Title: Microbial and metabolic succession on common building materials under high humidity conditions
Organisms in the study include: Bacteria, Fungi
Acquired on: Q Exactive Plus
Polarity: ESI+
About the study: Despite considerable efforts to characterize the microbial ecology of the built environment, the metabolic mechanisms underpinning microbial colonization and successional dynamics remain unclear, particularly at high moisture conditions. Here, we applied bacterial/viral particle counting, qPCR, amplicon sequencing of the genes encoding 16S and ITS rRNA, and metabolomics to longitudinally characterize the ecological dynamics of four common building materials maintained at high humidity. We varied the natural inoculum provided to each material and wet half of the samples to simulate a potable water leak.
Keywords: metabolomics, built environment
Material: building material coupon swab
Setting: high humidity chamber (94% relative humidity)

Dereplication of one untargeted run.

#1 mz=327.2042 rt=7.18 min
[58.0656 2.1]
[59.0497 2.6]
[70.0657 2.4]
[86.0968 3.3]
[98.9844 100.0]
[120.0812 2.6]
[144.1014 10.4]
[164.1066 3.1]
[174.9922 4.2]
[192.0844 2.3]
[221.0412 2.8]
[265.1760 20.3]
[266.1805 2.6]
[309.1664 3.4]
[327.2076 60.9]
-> Unknown.

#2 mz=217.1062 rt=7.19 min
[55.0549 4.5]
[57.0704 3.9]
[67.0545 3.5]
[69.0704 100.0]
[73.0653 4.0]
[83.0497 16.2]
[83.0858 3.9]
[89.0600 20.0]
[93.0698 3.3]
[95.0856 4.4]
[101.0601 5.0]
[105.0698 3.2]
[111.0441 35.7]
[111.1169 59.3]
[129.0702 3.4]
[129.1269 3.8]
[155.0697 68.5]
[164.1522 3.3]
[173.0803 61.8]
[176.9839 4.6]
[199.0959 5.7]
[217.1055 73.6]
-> Assigned ions: 173.0803 C8H13O4+, 155.0697 C8H11O3+, 111.1169 C8H15+, 69.0704 C5H9+. Ion formula C10H17O5+; adduct and structure open. Confidence 0.93.

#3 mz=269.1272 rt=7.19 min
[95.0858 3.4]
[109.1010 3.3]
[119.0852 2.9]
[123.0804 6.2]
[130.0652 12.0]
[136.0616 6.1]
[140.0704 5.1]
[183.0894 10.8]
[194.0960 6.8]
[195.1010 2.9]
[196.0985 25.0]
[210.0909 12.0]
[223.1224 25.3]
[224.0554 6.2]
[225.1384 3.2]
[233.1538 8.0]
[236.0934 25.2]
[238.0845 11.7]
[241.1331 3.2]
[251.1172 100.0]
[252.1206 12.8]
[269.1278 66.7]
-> C16H17N2O2+; most likely C16H16N2O2 as [M+H]+. No structure assigned. Confidence 0.85.
Ranked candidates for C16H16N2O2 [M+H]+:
Rugulovasine B, CNC1Cc2c[nH]c3cccc(c23)C12C=C(C)C(=O)O2: 48%
CC1=CC2(O)c3cccc4[nH]cc(c34)CC2N(C)C1=O: 17%
none of these: 35%

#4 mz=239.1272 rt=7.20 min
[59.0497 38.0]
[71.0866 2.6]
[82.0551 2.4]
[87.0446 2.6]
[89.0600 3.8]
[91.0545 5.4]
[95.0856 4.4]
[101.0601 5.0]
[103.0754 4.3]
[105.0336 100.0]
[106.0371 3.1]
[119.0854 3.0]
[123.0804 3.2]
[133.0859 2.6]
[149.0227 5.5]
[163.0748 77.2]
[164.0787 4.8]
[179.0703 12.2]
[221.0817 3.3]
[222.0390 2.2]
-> Assigned ions: 163.0748 C10H11O2+, 105.0336 C7H5O+, 59.0497 C3H7O+. C13H19O4+; most likely C13H18O4 as [M+H]+. No structure assigned. Confidence 0.98.
Ranked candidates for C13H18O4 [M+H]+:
2-[2-(2-methoxyethoxy)ethoxy]-1-phenylethanone, COCCOCCOCC(=O)c1ccccc1: 14%
1-(2-hydroxypropoxy)propan-2-yl benzoate, CC(O)COCC(C)OC(=O)c1ccccc1: 9%
none of these: 77%

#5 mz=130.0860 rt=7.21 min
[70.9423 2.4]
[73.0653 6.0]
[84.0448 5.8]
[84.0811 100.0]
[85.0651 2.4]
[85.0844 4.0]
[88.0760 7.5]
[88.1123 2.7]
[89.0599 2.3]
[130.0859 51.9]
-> Assigned ions: 88.0760 C4H10NO+, 84.0811 C5H10N+, 84.0448 C4H6NO+, 73.0653 C4H9O+. C6H12NO2+; most likely C6H11NO2 as [M+H]+. No structure assigned. Confidence 0.95.

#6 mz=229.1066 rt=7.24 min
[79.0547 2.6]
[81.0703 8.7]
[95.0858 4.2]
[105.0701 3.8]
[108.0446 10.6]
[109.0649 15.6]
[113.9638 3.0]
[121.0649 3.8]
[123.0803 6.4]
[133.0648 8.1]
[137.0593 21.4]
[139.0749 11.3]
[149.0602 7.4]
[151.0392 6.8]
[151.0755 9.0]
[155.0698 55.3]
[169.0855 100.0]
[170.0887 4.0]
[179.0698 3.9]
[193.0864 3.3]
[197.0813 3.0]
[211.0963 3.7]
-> Fragments: 169.0855 C9H13O3+, 155.0698 C8H11O3+, 137.0593 C8H9O2+, 109.0649 C7H9O+. C11H17O5+; most likely C11H16O5 as [M+H]+. No structure assigned. Confidence 0.96.

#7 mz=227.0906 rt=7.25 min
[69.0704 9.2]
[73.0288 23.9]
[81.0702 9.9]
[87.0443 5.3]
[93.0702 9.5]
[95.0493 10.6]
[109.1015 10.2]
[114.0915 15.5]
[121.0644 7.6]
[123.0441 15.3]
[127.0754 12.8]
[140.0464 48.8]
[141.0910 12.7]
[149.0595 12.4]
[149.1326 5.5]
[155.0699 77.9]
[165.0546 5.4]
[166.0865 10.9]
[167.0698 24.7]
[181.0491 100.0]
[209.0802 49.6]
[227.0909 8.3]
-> Fragments: 209.0802 C11H13O4+, 181.0491 C9H9O4+, 155.0699 C8H11O3+. C11H15O5+; most likely C11H14O5 as [M+H]+. No structure assigned. Class: Organooxygen compounds. Confidence 0.95.
Ranked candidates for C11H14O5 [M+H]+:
COc1cc(C(=O)CCO)cc(OC)c1O: 19%
none of these: 81%

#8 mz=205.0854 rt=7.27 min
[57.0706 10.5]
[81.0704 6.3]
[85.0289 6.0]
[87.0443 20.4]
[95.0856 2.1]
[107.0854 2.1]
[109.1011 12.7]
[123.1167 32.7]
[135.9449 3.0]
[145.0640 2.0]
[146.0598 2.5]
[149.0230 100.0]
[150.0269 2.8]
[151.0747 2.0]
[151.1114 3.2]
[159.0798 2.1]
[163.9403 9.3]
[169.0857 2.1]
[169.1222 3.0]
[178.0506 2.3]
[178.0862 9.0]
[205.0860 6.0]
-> Peaks explained: 149.0230 C8H5O3+, 87.0443 C4H7O2+. Ion formula C12H13O3+; adduct and structure open. Confidence 0.93.

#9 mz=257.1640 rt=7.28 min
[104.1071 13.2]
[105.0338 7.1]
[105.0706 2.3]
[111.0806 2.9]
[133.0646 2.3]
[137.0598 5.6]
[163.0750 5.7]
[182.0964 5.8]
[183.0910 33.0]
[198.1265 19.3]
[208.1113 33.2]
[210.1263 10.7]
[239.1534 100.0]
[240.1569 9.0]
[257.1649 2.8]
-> Peaks explained: 239.1534 C16H19N2+, 208.1113 C15H14N+, 183.0910 C12H11N2+. C16H21N2O+; most likely C16H20N2O as [M+H]+. No structure assigned. Confidence 0.99.

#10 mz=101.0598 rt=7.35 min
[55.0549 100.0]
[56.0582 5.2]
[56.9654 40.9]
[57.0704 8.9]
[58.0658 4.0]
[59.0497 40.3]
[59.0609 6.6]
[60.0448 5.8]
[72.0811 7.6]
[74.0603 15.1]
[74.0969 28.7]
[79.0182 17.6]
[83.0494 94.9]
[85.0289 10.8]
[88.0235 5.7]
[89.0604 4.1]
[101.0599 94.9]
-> Fragment formulas: 83.0494 C5H7O+, 55.0549 C4H7+. C5H9O2+; most likely C5H8O2 as [M+H]+. No structure assigned. Confidence 0.99.
Ranked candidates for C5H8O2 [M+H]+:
Acetylacetone, CC(=O)CC(C)=O: 19%
4-Oxopentanal, CC(=O)CCC=O: 10%
Glutaraldehyde, O=CCCCC=O: 9%
none of these: 62%

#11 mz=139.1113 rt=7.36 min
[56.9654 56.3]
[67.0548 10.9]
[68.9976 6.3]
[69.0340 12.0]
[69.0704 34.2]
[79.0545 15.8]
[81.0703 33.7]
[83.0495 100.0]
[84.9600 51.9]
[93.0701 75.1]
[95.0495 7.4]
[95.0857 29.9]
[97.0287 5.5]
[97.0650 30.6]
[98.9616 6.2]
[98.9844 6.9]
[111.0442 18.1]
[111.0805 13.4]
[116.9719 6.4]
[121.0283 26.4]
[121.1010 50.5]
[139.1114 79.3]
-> Assigned ions: 93.0701 C7H9+, 83.0495 C5H7O+. Ion formula C9H15O+; adduct and structure open. Confidence 1.00.
Ranked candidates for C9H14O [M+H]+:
Trans,cis-2,6-Nonadienal, CCC=CCCC=CC=O: 14%
7-methyloct-6-en-1-yn-3-ol, C#CC(O)CCC=C(C)C: 5%
CC(C)C1C=CC(=O)CC1: 5%
none of these: 76%

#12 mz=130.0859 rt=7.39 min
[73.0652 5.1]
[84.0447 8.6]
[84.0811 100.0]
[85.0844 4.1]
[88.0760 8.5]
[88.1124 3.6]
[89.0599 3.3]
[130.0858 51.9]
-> Peaks explained: 88.0760 C4H10NO+, 84.0811 C5H10N+, 84.0447 C4H6NO+. Ion formula C6H12NO2+; adduct and structure open. Confidence 1.00.

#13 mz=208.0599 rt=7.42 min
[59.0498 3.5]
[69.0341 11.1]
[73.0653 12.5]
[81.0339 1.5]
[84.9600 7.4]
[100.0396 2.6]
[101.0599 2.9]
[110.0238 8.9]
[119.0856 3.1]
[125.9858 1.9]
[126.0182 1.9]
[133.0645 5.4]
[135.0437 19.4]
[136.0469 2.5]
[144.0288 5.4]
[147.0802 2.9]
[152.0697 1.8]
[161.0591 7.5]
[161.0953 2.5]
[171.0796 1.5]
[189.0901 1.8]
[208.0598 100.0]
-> Best ion formula, uncertain: C10H10NO4+. This ion alone may not settle the call. Confidence 0.70.

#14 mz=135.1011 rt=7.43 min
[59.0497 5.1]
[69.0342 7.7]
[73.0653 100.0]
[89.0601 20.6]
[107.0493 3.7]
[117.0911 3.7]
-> Peaks explained: 89.0601 C4H9O2+, 73.0653 C4H9O+, 69.0342 C4H5O+. Ion formula C6H15O3+; adduct and structure open. Class: Organooxygen compounds. Confidence 1.00.

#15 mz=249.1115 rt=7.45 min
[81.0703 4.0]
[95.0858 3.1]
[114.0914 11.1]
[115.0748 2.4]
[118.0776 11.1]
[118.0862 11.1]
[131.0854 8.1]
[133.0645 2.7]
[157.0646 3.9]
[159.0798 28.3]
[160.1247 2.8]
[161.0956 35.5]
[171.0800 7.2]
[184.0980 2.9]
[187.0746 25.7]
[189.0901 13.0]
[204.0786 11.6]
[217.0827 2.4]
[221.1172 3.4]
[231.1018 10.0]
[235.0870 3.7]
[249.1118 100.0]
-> Peaks explained: 187.0746 C12H11O2+, 161.0956 C11H13O+, 159.0798 C11H11O+. Ion formula C14H17O4+; adduct and structure open. Confidence 1.00.

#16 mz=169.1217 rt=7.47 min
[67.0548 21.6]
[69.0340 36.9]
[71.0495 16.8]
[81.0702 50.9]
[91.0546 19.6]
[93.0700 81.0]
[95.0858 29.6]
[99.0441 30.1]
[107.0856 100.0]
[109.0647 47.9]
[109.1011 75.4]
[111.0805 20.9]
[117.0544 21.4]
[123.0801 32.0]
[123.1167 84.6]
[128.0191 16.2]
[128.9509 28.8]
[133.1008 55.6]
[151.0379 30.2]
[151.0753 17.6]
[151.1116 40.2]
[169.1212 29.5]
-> Ion formula C10H17O2+; adduct and structure open. Confidence 1.00.

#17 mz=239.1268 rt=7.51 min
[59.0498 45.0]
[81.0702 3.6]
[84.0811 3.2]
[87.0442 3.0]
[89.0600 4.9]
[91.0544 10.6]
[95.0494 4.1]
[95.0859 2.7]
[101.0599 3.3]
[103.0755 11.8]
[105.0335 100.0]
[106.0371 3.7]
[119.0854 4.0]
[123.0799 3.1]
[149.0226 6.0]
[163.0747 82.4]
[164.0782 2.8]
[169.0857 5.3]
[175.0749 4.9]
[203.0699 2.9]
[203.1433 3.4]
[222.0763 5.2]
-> Fragments: 163.0747 C10H11O2+, 105.0335 C7H5O+, 59.0498 C3H7O+. C13H19O4+; most likely C13H18O4 as [M+H]+. No structure assigned. Confidence 0.97.
Ranked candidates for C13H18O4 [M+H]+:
2-[2-(2-methoxyethoxy)ethoxy]-1-phenylethanone, COCCOCCOCC(=O)c1ccccc1: 14%
1-(2-hydroxypropoxy)propan-2-yl benzoate, CC(O)COCC(C)OC(=O)c1ccccc1: 9%
none of these: 77%

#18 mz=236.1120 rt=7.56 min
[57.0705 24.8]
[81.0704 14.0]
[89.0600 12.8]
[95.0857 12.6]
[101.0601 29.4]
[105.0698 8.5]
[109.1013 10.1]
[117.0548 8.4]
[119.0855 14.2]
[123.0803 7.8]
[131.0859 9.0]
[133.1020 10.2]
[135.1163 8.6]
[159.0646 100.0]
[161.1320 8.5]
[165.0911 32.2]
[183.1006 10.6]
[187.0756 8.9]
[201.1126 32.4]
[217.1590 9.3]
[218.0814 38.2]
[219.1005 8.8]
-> Fragments: 159.0646 C7H11O4+, 101.0601 C5H9O2+, 95.0857 C7H11+, 89.0600 C4H9O2+, 81.0704 C6H9+, 57.0705 C4H9+. Ion formula C9H18NO6+; adduct and structure open. Confidence 0.93.
Ranked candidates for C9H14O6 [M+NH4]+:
triacetin, CC(=O)OCC(COC(C)=O)OC(C)=O: 35%
dimethyl 3-acetyloxypentanedioate, COC(=O)CC(CC(=O)OC)OC(C)=O: 4%
none of these: 61%

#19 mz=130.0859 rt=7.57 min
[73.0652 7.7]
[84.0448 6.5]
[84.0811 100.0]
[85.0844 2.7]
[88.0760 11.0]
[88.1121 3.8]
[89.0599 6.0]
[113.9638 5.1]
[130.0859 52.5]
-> Ion formula C6H12NO2+; adduct and structure open. Confidence 1.00.

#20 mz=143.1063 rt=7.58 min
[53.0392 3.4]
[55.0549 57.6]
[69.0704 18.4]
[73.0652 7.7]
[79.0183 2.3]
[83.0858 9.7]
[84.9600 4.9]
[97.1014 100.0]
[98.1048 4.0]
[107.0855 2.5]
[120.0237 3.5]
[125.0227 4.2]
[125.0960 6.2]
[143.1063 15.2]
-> Main product ions: 97.1014 C7H13+, 83.0858 C6H11+, 69.0704 C5H9+, 55.0549 C4H7+. C8H15O2+; most likely C8H14O2 as [M+H]+. No structure assigned. Confidence 0.92.
Ranked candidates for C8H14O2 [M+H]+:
CCCC1CCCC(=O)O1: 26%
gamma-Octanolactone, CCCCC1CCC(=O)O1: 13%
6,6-dimethyloxepan-2-one, CC1(C)CCCC(=O)OC1: 3%
none of these: 58%

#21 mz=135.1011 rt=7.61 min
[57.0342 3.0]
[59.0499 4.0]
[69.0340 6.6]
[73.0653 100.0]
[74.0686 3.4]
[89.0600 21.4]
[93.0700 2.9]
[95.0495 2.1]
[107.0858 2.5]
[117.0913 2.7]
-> Fragments: 89.0600 C4H9O2+, 73.0653 C4H9O+, 69.0340 C4H5O+. Ion formula C6H15O3+; adduct and structure open. Class: Organooxygen compounds. Confidence 1.00.

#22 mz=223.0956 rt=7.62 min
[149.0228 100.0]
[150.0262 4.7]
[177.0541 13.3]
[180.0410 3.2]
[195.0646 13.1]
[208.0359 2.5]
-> Assigned ions: 177.0541 C10H9O3+, 149.0228 C8H5O3+. Diethyl phthalate, CCOC(=O)c1ccccc1C(=O)OCC or a close isomer (C12H14O4, [M+H]+). Class: Benzene and substituted derivatives. Confidence 0.91.
Ranked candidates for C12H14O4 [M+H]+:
Diethyl phthalate, CCOC(=O)c1ccccc1C(=O)OCC: 46%
none of these: 54%

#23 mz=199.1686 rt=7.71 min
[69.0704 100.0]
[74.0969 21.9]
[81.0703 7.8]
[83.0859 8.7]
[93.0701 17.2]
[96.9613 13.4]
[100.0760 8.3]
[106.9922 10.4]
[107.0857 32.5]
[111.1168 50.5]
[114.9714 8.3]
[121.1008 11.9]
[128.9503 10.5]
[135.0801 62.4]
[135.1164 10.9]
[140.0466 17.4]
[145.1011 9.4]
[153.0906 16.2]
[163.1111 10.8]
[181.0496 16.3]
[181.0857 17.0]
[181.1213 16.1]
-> Main product ions: 111.1168 C8H15+, 107.0857 C8H11+, 69.0704 C5H9+. Ion formula C12H23O2+; adduct and structure open. Confidence 0.92.

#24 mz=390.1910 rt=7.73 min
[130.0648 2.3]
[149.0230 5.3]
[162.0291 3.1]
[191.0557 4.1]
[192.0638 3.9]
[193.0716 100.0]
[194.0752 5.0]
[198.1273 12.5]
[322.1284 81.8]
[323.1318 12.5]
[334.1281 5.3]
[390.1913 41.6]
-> Fragments: 322.1284 C17H16N5O2+, 198.1273 C14H16N+, 193.0716 C8H9N4O2+. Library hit: Roquefortine C; C22H23N5O2; [M+H]+; C=CC(C)(C)C12CC3C(O)=NC(=Cc4cnc[nH]4)C(=O)N3C1Nc1ccccc12. Belongs to Organoheterocyclic compounds > Indoles and derivatives.

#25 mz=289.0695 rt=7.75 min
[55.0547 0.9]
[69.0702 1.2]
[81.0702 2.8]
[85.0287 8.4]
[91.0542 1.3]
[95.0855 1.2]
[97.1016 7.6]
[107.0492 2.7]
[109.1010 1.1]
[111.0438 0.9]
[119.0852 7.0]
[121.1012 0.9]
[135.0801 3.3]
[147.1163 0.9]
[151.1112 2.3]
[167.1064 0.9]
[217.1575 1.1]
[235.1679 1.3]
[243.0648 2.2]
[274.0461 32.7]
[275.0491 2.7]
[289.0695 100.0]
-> Fragments: 243.0648 C14H11O4+, 107.0492 C7H7O+, 91.0542 C7H7+, 85.0287 C4H5O2+. C15H13O6+; most likely C15H12O6 as [M+H]+. No structure assigned. Confidence 1.00.
Ranked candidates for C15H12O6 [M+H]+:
Methylswertianin, COc1cc(O)c2c(=O)c3c(O)c(OC)ccc3oc2c1: 7%
1,6-dihydroxy-4,7-dimethoxyxanthen-9-one, COc1cc2c(=O)c3c(O)ccc(OC)c3oc2cc1O: 3%
none of these: 90%
